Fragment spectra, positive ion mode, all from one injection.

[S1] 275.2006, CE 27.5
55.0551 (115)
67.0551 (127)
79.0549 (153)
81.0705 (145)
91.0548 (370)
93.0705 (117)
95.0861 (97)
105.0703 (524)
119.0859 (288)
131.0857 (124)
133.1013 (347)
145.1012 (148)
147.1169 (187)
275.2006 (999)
The ion is C18H27O2+. Class: Fatty Acyls.
Peak assignments: m/z 275.2006 C18H27O2+ (precursor); m/z 147.1169 C11H15+; m/z 145.1012 C11H13+; m/z 133.1013 C10H13+; m/z 131.0857 C10H11+; m/z 119.0859 C9H11+; m/z 105.0703 C8H9+; m/z 95.0861 C7H11+; m/z 93.0705 C7H9+; m/z 91.0548 C7H7+; m/z 81.0705 C6H9+; m/z 79.0549 C6H7+; m/z 67.0551 C5H7+; m/z 55.0551 C4H7+

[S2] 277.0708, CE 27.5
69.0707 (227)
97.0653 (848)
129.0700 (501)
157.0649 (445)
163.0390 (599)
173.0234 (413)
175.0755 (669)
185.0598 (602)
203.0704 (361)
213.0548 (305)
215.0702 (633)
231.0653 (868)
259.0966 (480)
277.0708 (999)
C14H13O6+; most likely C14H12O6 as [M+H]+. No structure assigned.
Peak assignments: m/z 277.0708 C14H13O6+ (precursor); m/z 231.0653 C13H11O4+ loss of CH2O2; m/z 215.0702 C13H11O3+ loss of CH2O3; m/z 213.0548 C13H9O3+ loss of CH2O2 + H2O; m/z 203.0704 C12H11O3+ loss of C2H2O3; m/z 185.0598 C12H9O2+ loss of C2H4O4; m/z 175.0755 C11H11O2+; m/z 163.0390 C9H7O3+; m/z 157.0649 C11H9O+; m/z 129.0700 C10H9+; m/z 97.0653 C6H9O+

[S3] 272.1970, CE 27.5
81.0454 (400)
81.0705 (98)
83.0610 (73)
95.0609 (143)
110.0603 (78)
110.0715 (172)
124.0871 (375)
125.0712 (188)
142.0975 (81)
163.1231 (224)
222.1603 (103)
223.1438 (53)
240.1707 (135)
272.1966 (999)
C13H26N3O3+; most likely C13H25N3O3 as [M+H]+. No structure assigned.
Peak assignments: m/z 272.1966 C13H26N3O3+ (precursor); m/z 240.1707 C12H22N3O2+ loss of CH4O; m/z 223.1438 C12H19N2O2+ loss of CH7NO; m/z 222.1603 C12H20N3O+ loss of CH6O2; m/z 163.1231 C10H15N2+; m/z 142.0975 C6H12N3O+; m/z 125.0712 C6H9N2O+; m/z 124.0871 C6H10N3+; m/z 110.0715 C5H8N3+; m/z 110.0603 C6H8NO+; m/z 95.0609 C5H7N2+; m/z 83.0610 C4H7N2+; m/z 81.0705 C6H9+; m/z 81.0454 C4H5N2+

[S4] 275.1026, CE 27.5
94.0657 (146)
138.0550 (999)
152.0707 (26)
The ion is C14H15N2O4+.
Peak assignments: m/z 138.0550 C7H8NO2+; m/z 94.0657 C6H8N+

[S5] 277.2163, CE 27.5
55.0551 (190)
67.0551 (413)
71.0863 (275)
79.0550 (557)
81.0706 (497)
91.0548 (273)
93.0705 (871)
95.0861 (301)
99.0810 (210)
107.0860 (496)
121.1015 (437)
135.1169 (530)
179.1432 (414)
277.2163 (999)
The ion is C18H29O2+.
Peak assignments: m/z 277.2163 C18H29O2+ (precursor); m/z 179.1432 C12H19O+ loss of C6H10O; m/z 135.1169 C10H15+; m/z 121.1015 C9H13+; m/z 107.0860 C8H11+; m/z 99.0810 C6H11O+; m/z 95.0861 C7H11+; m/z 93.0705 C7H9+; m/z 91.0548 C7H7+; m/z 81.0706 C6H9+; m/z 79.0550 C6H7+; m/z 71.0863 C5H11+; m/z 67.0551 C5H7+; m/z 55.0551 C4H7+

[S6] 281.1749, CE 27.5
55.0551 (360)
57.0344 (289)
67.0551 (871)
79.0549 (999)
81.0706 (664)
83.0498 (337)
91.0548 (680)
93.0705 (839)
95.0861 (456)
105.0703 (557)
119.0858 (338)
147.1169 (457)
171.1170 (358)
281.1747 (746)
The ion is C16H25O4+.
Peak assignments: m/z 281.1747 C16H25O4+ (precursor); m/z 171.1170 C13H15+; m/z 147.1169 C11H15+; m/z 119.0858 C9H11+; m/z 105.0703 C8H9+; m/z 95.0861 C7H11+; m/z 93.0705 C7H9+; m/z 91.0548 C7H7+; m/z 83.0498 C5H7O+; m/z 81.0706 C6H9+; m/z 79.0549 C6H7+; m/z 67.0551 C5H7+; m/z 57.0344 C3H5O+; m/z 55.0551 C4H7+

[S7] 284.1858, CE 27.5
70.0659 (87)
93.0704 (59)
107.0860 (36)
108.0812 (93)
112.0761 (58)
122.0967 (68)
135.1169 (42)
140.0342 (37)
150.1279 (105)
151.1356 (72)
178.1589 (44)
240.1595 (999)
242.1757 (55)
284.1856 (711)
The ion is C15H26NO4+.
Peak assignments: m/z 284.1856 C15H26NO4+ (precursor); m/z 242.1757 C13H24NO3+ loss of C2H2O; m/z 240.1595 C13H22NO3+ loss of C2H4O; m/z 178.1589 C12H20N+; m/z 150.1279 C10H16N+; m/z 135.1169 C10H15+; m/z 122.0967 C8H12N+; m/z 112.0761 C6H10NO+; m/z 108.0812 C7H10N+; m/z 93.0704 C7H9+; m/z 70.0659 C4H8N+

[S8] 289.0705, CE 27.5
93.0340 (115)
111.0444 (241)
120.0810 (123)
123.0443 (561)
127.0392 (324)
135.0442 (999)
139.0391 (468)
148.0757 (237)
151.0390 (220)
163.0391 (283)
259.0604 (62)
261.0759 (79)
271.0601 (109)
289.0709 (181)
Formula only (level 4): C15H12O6, [M+H]+.
Peak assignments: m/z 289.0709 C15H13O6+ (precursor); m/z 271.0601 C15H11O5+ loss of H2O; m/z 261.0759 C14H13O5+ loss of CO; m/z 259.0604 C14H11O5+ loss of CH2O; m/z 163.0391 C9H7O3+; m/z 151.0390 C8H7O3+; m/z 139.0391 C7H7O3+; m/z 135.0442 C8H7O2+; m/z 127.0392 C6H7O3+; m/z 123.0443 C7H7O2+; m/z 111.0444 C6H7O2+; m/z 93.0340 C6H5O+

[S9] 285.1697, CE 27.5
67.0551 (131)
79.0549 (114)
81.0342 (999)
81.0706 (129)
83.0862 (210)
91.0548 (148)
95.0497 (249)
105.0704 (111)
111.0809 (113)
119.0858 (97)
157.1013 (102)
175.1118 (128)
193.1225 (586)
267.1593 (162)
C15H25O5+; most likely C15H24O5 as [M+H]+. No structure assigned. Class: Fatty Acyls.
Structure candidates for C15H24O5 [M+H]+, most likely first: 0.11 O=C(CCCCCCCc1ccco1)OCC(O)CO (in silico); 0.10 CCC=CCC1C(=O)CCC1CC(=O)OCC(O)CO; 0.79 not listed
Peak assignments: m/z 267.1593 C15H23O4+ loss of H2O; m/z 193.1225 C12H17O2+ loss of C3H8O3; m/z 175.1118 C12H15O+; m/z 157.1013 C12H13+; m/z 119.0858 C9H11+; m/z 111.0809 C7H11O+; m/z 105.0704 C8H9+; m/z 95.0497 C6H7O+; m/z 91.0548 C7H7+; m/z 83.0862 C6H11+; m/z 81.0706 C6H9+; m/z 81.0342 C5H5O+; m/z 79.0549 C6H7+; m/z 67.0551 C5H7+

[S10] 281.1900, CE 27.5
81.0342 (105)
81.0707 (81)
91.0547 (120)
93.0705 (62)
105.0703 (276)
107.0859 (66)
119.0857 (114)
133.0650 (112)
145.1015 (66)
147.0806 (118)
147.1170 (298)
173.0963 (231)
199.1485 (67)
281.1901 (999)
The ion is C20H25O+.
Peak assignments: m/z 281.1901 C20H25O+ (precursor); m/z 199.1485 C15H19+ loss of C5H6O; m/z 173.0963 C12H13O+; m/z 147.1170 C11H15+; m/z 147.0806 C10H11O+; m/z 145.1015 C11H13+; m/z 133.0650 C9H9O+; m/z 119.0857 C9H11+; m/z 107.0859 C8H11+; m/z 105.0703 C8H9+; m/z 93.0705 C7H9+; m/z 91.0547 C7H7+; m/z 81.0707 C6H9+; m/z 81.0342 C5H5O+

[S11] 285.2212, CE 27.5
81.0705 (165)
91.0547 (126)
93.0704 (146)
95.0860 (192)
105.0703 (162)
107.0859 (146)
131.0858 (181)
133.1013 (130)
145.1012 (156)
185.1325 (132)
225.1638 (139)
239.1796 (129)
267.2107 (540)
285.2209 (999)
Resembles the [M+H-H2O]+ spectrum of Androsterone (CC12CCC3C(CCC4CC(O)CCC43C)C1CCC2=O, m/z 273.2213); the precursor differs by +C. Ion formula C20H29O+.
Peak assignments: m/z 285.2209 C20H29O+ (precursor); m/z 267.2107 C20H27+ loss of H2O; m/z 239.1796 C18H23+ loss of C2H6O; m/z 225.1638 C17H21+ loss of C3H8O; m/z 185.1325 C14H17+; m/z 145.1012 C11H13+; m/z 133.1013 C10H13+; m/z 131.0858 C10H11+; m/z 107.0859 C8H11+; m/z 105.0703 C8H9+; m/z 95.0860 C7H11+; m/z 93.0704 C7H9+; m/z 91.0547 C7H7+; m/z 81.0705 C6H9+

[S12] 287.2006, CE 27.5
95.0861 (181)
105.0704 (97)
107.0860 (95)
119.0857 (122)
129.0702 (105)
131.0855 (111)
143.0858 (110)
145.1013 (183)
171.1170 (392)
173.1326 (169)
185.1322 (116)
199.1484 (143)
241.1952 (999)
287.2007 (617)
The ion is C19H27O2+.
Peak assignments: m/z 287.2007 C19H27O2+ (precursor); m/z 241.1952 C18H25+ loss of CH2O2; m/z 199.1484 C15H19+ loss of C4H8O2; m/z 185.1322 C14H17+; m/z 173.1326 C13H17+; m/z 171.1170 C13H15+; m/z 145.1013 C11H13+; m/z 143.0858 C11H11+; m/z 131.0855 C10H11+; m/z 129.0702 C10H9+; m/z 119.0857 C9H11+; m/z 107.0860 C8H11+; m/z 105.0704 C8H9+; m/z 95.0861 C7H11+

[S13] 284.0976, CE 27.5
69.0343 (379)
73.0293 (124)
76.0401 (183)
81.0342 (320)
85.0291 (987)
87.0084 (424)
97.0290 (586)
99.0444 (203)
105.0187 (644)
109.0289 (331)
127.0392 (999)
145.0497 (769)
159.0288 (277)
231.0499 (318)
C9H18NO9+; most likely C9H14O9 as [M+NH4]+. No structure assigned.
Structure candidates for C9H14O9 [M+NH4]+, most likely first: 0.38 O=C(O)CC(=O)OCC1OC(O)C(O)C(O)C1O; 0.62 not listed
Peak assignments: m/z 231.0499 C9H11O7+ loss of 2 H2O + NH3; m/z 159.0288 C6H7O5+; m/z 145.0497 C6H9O4+; m/z 127.0392 C6H7O3+; m/z 109.0289 C6H5O2+; m/z 105.0187 C3H5O4+; m/z 99.0444 C5H7O2+; m/z 97.0290 C5H5O2+; m/z 87.0084 C3H3O3+; m/z 85.0291 C4H5O2+; m/z 81.0342 C5H5O+; m/z 73.0293 C3H5O2+; m/z 69.0343 C4H5O+

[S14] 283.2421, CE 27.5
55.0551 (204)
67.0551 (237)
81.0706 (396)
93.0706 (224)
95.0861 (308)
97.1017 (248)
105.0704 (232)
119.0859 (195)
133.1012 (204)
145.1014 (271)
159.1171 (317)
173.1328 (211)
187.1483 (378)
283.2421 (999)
The ion is C21H31+.
Structure candidates for C21H34O2 [M+H-2H2O]+, most likely first: 0.15 C=CC1CCC2C3C(O)CC4CC(O)CCC4(C)C3CCC12C; 0.09 C=CC1CCC2C3CCC4CC(O)CCC4(C)C3CC(O)C12C; 0.76 not listed
Peak assignments: m/z 283.2421 C21H31+ (precursor); m/z 187.1483 C14H19+ loss of C7H12; m/z 173.1328 C13H17+; m/z 159.1171 C12H15+; m/z 145.1014 C11H13+; m/z 133.1012 C10H13+; m/z 119.0859 C9H11+; m/z 105.0704 C8H9+; m/z 97.1017 C7H13+; m/z 95.0861 C7H11+; m/z 93.0706 C7H9+; m/z 81.0706 C6H9+; m/z 67.0551 C5H7+; m/z 55.0551 C4H7+

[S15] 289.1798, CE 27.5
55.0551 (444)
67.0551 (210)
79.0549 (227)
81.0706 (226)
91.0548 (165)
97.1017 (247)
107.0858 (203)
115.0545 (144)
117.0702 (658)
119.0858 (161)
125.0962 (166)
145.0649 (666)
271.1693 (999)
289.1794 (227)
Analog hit: FA 18:4;O | [M+H]+ | delta -4.0313 | -H4. Ion C18H25O3+, neutral C18H24O3. Probably four fewer hydrogens (two more double bonds or rings); the site is not known. The formula is firmer than the structure.
Peak assignments: m/z 289.1794 C18H25O3+ (precursor); m/z 271.1693 C18H23O2+ loss of H2O; m/z 145.0649 C10H9O+; m/z 125.0962 C8H13O+; m/z 119.0858 C9H11+; m/z 117.0702 C9H9+; m/z 115.0545 C9H7+; m/z 107.0858 C8H11+; m/z 97.1017 C7H13+; m/z 91.0548 C7H7+; m/z 81.0706 C6H9+; m/z 79.0549 C6H7+; m/z 67.0551 C5H7+; m/z 55.0551 C4H7+

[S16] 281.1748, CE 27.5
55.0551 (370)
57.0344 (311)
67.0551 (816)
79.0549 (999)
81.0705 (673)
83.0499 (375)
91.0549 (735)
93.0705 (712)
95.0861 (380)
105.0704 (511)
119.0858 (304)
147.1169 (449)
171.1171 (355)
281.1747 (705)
The ion is C16H25O4+.
Peak assignments: m/z 281.1747 C16H25O4+ (precursor); m/z 171.1171 C13H15+; m/z 147.1169 C11H15+; m/z 119.0858 C9H11+; m/z 105.0704 C8H9+; m/z 95.0861 C7H11+; m/z 93.0705 C7H9+; m/z 91.0549 C7H7+; m/z 83.0499 C5H7O+; m/z 81.0705 C6H9+; m/z 79.0549 C6H7+; m/z 67.0551 C5H7+; m/z 57.0344 C3H5O+; m/z 55.0551 C4H7+

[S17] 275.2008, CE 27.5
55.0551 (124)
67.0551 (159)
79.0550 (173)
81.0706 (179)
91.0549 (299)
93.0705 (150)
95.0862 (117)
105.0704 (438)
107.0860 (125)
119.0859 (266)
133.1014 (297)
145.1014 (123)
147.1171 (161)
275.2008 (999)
The ion is C18H27O2+. Class: Fatty Acyls.
Peak assignments: m/z 275.2008 C18H27O2+ (precursor); m/z 147.1171 C11H15+; m/z 145.1014 C11H13+; m/z 133.1014 C10H13+; m/z 119.0859 C9H11+; m/z 107.0860 C8H11+; m/z 105.0704 C8H9+; m/z 95.0862 C7H11+; m/z 93.0705 C7H9+; m/z 91.0549 C7H7+; m/z 81.0706 C6H9+; m/z 79.0550 C6H7+; m/z 67.0551 C5H7+; m/z 55.0551 C4H7+

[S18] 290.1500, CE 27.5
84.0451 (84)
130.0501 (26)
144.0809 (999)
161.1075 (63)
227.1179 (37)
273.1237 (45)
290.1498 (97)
The ion is C15H20N3O3+.
Peak assignments: m/z 290.1498 C15H20N3O3+ (precursor); m/z 273.1237 C15H17N2O3+ loss of NH3; m/z 161.1075 C10H13N2+; m/z 144.0809 C10H10N+; m/z 84.0451 C4H6NO+

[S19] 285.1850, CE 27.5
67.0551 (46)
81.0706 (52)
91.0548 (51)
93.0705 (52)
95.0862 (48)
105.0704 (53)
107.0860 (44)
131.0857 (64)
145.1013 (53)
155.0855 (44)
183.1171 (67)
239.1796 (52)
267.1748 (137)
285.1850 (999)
The ion is C19H25O2+.
Peak assignments: m/z 285.1850 C19H25O2+ (precursor); m/z 267.1748 C19H23O+ loss of H2O; m/z 239.1796 C18H23+ loss of CH2O2; m/z 183.1171 C14H15+; m/z 155.0855 C12H11+; m/z 145.1013 C11H13+; m/z 131.0857 C10H11+; m/z 107.0860 C8H11+; m/z 105.0704 C8H9+; m/z 95.0862 C7H11+; m/z 93.0705 C7H9+; m/z 91.0548 C7H7+; m/z 81.0706 C6H9+; m/z 67.0551 C5H7+

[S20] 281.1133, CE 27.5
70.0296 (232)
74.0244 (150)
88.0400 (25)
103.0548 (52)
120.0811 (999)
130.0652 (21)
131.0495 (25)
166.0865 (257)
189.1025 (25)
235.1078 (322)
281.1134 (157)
Level 3: C13H16N2O5 | [M+H]+ | Asp-Phe or isomer | NC(CC(=O)O)C(=O)NC(Cc1ccccc1)C(=O)O. Belongs to Organic acids and derivatives / Carboxylic acids and derivatives.
Peak assignments: m/z 281.1134 C13H17N2O5+ (precursor); m/z 235.1078 C12H15N2O3+ loss of CH2O2; m/z 166.0865 C9H12NO2+; m/z 131.0495 C9H7O+; m/z 130.0652 C9H8N+; m/z 120.0811 C8H10N+; m/z 103.0548 C8H7+; m/z 88.0400 C3H6NO2+; m/z 70.0296 C3H4NO+

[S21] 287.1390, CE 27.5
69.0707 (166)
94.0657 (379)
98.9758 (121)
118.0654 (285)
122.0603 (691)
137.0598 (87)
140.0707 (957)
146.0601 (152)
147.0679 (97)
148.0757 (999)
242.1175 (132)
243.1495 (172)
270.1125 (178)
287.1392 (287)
The ion is C16H19N2O3+.
Peak assignments: m/z 287.1392 C16H19N2O3+ (precursor); m/z 270.1125 C16H16NO3+ loss of NH3; m/z 243.1495 C15H19N2O+ loss of CO2; m/z 242.1175 C15H16NO2+ loss of CH3NO; m/z 148.0757 C9H10NO+; m/z 146.0601 C9H8NO+; m/z 140.0707 C7H10NO2+; m/z 137.0598 C8H9O2+; m/z 122.0603 C7H8NO+; m/z 118.0654 C8H8N+; m/z 94.0657 C6H8N+; m/z 69.0707 C5H9+

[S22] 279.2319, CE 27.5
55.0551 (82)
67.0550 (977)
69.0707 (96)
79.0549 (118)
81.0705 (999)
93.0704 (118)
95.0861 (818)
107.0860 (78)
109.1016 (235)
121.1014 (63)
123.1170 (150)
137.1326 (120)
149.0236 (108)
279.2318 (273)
The ion is C18H31O2+. Class: Fatty Acyls.
Peak assignments: m/z 279.2318 C18H31O2+ (precursor); m/z 137.1326 C10H17+; m/z 123.1170 C9H15+; m/z 121.1014 C9H13+; m/z 109.1016 C8H13+; m/z 107.0860 C8H11+; m/z 95.0861 C7H11+; m/z 93.0704 C7H9+; m/z 81.0705 C6H9+; m/z 79.0549 C6H7+; m/z 69.0707 C5H9+; m/z 67.0550 C5H7+; m/z 55.0551 C4H7+

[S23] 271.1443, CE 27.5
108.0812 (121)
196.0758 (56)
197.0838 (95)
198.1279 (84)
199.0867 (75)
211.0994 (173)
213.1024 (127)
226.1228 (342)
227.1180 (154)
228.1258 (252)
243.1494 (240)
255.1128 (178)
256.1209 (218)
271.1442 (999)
C16H19N2O2+; most likely C16H18N2O2 as [M+H]+. No structure assigned.
Peak assignments: m/z 271.1442 C16H19N2O2+ (precursor); m/z 256.1209 C15H16N2O2+•; m/z 255.1128 C15H15N2O2+ loss of CH4; m/z 243.1494 C15H19N2O+ loss of CO; m/z 228.1258 C14H16N2O+•; m/z 227.1180 C14H15N2O+ loss of C2H4O; m/z 226.1228 C15H16NO+ loss of CH3NO; m/z 213.1024 C13H13N2O+ loss of C3H6O; m/z 211.0994 C14H13NO+•; m/z 199.0867 C12H11N2O+ loss of C4H8O; m/z 198.1279 C14H16N+ loss of C2H3NO2; m/z 197.0838 C13H11NO+•; m/z 196.0758 C13H10NO+ loss of C3H9NO; m/z 108.0812 C7H10N+

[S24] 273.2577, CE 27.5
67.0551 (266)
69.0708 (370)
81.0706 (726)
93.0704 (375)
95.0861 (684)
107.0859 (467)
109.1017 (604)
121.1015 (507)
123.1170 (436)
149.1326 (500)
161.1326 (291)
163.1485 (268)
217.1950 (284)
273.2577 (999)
The ion is C20H33+.
Peak assignments: m/z 273.2577 C20H33+ (precursor); m/z 217.1950 C16H25+ loss of C4H8; m/z 163.1485 C12H19+; m/z 161.1326 C12H17+; m/z 149.1326 C11H17+; m/z 123.1170 C9H15+; m/z 121.1015 C9H13+; m/z 109.1017 C8H13+; m/z 107.0859 C8H11+; m/z 95.0861 C7H11+; m/z 93.0704 C7H9+; m/z 81.0706 C6H9+; m/z 69.0708 C5H9+; m/z 67.0551 C5H7+

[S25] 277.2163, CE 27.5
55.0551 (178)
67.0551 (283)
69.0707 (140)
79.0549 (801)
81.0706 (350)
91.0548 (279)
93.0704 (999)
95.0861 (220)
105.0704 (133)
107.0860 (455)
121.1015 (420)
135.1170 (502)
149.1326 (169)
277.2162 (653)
The ion is C18H29O2+. Class: Fatty Acyls.
Peak assignments: m/z 277.2162 C18H29O2+ (precursor); m/z 149.1326 C11H17+; m/z 135.1170 C10H15+; m/z 121.1015 C9H13+; m/z 107.0860 C8H11+; m/z 105.0704 C8H9+; m/z 95.0861 C7H11+; m/z 93.0704 C7H9+; m/z 91.0548 C7H7+; m/z 81.0706 C6H9+; m/z 79.0549 C6H7+; m/z 69.0707 C5H9+; m/z 67.0551 C5H7+; m/z 55.0551 C4H7+

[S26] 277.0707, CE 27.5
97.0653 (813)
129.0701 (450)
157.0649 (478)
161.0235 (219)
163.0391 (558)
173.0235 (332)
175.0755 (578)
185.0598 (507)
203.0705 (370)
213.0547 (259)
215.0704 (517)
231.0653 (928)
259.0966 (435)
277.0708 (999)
C14H13O6+; most likely C14H12O6 as [M+H]+. No structure assigned.
Peak assignments: m/z 277.0708 C14H13O6+ (precursor); m/z 231.0653 C13H11O4+ loss of CH2O2; m/z 215.0704 C13H11O3+ loss of CH2O3; m/z 213.0547 C13H9O3+ loss of CH2O2 + H2O; m/z 203.0705 C12H11O3+ loss of C2H2O3; m/z 185.0598 C12H9O2+ loss of C2H4O4; m/z 175.0755 C11H11O2+; m/z 163.0391 C9H7O3+; m/z 161.0235 C9H5O3+; m/z 157.0649 C11H9O+; m/z 129.0701 C10H9+; m/z 97.0653 C6H9O+

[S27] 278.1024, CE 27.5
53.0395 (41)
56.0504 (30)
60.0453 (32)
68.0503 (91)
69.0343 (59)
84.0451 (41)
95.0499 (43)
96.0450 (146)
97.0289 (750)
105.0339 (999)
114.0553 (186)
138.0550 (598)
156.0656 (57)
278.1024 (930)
The ion is C14H16NO5+.
Peak assignments: m/z 278.1024 C14H16NO5+ (precursor); m/z 156.0656 C7H10NO3+; m/z 138.0550 C7H8NO2+; m/z 114.0553 C5H8NO2+; m/z 105.0339 C7H5O+; m/z 97.0289 C5H5O2+; m/z 96.0450 C5H6NO+; m/z 95.0499 C6H7O+; m/z 84.0451 C4H6NO+; m/z 69.0343 C4H5O+; m/z 68.0503 C4H6N+; m/z 53.0395 C4H5+

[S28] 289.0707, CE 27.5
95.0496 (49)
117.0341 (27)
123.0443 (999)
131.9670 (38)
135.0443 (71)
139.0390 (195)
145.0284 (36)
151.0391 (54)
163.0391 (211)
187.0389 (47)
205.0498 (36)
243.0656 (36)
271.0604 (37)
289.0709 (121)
Level 3: related to the [M+H]+ ion of 3`,4,4`,5,7-Pentahydroxyflavan, Oc1cc(O)c2c(c1)OC(c1ccc(O)c(O)c1)CC2O, with -H2 (-2.0157 Da). Likely C15H12O6, observed as [M+H]+. The scaffold is a hypothesis.
Peak assignments: m/z 289.0709 C15H13O6+ (precursor); m/z 205.0498 C11H9O4+ loss of C4H4O2; m/z 187.0389 C11H7O3+; m/z 163.0391 C9H7O3+; m/z 151.0391 C8H7O3+; m/z 145.0284 C9H5O2+; m/z 139.0390 C7H7O3+; m/z 135.0443 C8H7O2+; m/z 123.0443 C7H7O2+; m/z 117.0341 C8H5O+; m/z 95.0496 C6H7O+

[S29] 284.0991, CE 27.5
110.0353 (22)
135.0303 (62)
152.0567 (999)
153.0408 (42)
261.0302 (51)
C10H14N5O5+; most likely C10H13N5O5 as [M+H]+. No structure assigned. Class: Purine nucleosides.
Structure candidates for C10H13N5O5 [M+H]+, most likely first: 0.43 Guanosine, Nc1nc2c(ncn2C2OC(CO)C(O)C2O)c(=O)[nH]1; 0.57 not listed
Peak assignments: m/z 153.0408 C5H5N4O2+; m/z 152.0567 C5H6N5O+; m/z 135.0303 C5H3N4O+

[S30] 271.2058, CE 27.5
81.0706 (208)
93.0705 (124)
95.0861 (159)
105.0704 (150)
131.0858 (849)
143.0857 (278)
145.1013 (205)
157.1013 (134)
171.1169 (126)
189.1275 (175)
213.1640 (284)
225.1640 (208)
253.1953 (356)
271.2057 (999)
The ion is C19H27O+.
Peak assignments: m/z 271.2057 C19H27O+ (precursor); m/z 253.1953 C19H25+ loss of H2O; m/z 225.1640 C17H21+ loss of C2H6O; m/z 213.1640 C16H21+ loss of C3H6O; m/z 189.1275 C13H17O+ loss of C6H10; m/z 171.1169 C13H15+; m/z 157.1013 C12H13+; m/z 145.1013 C11H13+; m/z 143.0857 C11H11+; m/z 131.0858 C10H11+; m/z 105.0704 C8H9+; m/z 95.0861 C7H11+; m/z 93.0705 C7H9+; m/z 81.0706 C6H9+

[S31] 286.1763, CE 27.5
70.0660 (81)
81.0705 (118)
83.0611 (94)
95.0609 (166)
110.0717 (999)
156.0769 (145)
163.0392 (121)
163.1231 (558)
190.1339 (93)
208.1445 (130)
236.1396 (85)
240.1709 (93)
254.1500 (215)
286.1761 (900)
C13H24N3O4+; most likely C13H23N3O4 as [M+H]+. No structure assigned. Class: Carboxylic acids and derivatives.
Peak assignments: m/z 286.1761 C13H24N3O4+ (precursor); m/z 254.1500 C12H20N3O3+ loss of CH4O; m/z 240.1709 C12H22N3O2+ loss of CH2O2; m/z 236.1396 C12H18N3O2+ loss of CH6O2; m/z 208.1445 C11H18N3O+ loss of C2H6O3; m/z 190.1339 C11H16N3+ loss of C2H8O4; m/z 163.1231 C10H15N2+; m/z 156.0769 C6H10N3O2+; m/z 110.0717 C5H8N3+; m/z 95.0609 C5H7N2+; m/z 83.0611 C4H7N2+; m/z 81.0705 C6H9+; m/z 70.0660 C4H8N+

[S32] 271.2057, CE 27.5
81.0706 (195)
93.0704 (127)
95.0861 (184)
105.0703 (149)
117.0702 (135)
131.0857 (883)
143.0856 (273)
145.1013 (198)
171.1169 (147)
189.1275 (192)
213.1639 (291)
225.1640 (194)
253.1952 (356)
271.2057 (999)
The ion is C19H27O+.
Peak assignments: m/z 271.2057 C19H27O+ (precursor); m/z 253.1952 C19H25+ loss of H2O; m/z 225.1640 C17H21+ loss of C2H6O; m/z 213.1639 C16H21+ loss of C3H6O; m/z 189.1275 C13H17O+ loss of C6H10; m/z 171.1169 C13H15+; m/z 145.1013 C11H13+; m/z 143.0856 C11H11+; m/z 131.0857 C10H11+; m/z 117.0702 C9H9+; m/z 105.0703 C8H9+; m/z 95.0861 C7H11+; m/z 93.0704 C7H9+; m/z 81.0706 C6H9+

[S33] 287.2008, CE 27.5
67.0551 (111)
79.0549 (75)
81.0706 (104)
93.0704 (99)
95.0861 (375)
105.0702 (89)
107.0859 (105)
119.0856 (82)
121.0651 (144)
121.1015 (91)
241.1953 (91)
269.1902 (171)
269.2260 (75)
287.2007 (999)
The ion is C19H27O2+.
Peak assignments: m/z 287.2007 C19H27O2+ (precursor); m/z 269.1902 C19H25O+ loss of H2O; m/z 241.1953 C18H25+ loss of CH2O2; m/z 121.1015 C9H13+; m/z 121.0651 C8H9O+; m/z 119.0856 C9H11+; m/z 107.0859 C8H11+; m/z 105.0702 C8H9+; m/z 95.0861 C7H11+; m/z 93.0704 C7H9+; m/z 81.0706 C6H9+; m/z 79.0549 C6H7+; m/z 67.0551 C5H7+

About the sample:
Source given for the study: Coffea arabica
Mass spectrometer: Q Exactive
Study: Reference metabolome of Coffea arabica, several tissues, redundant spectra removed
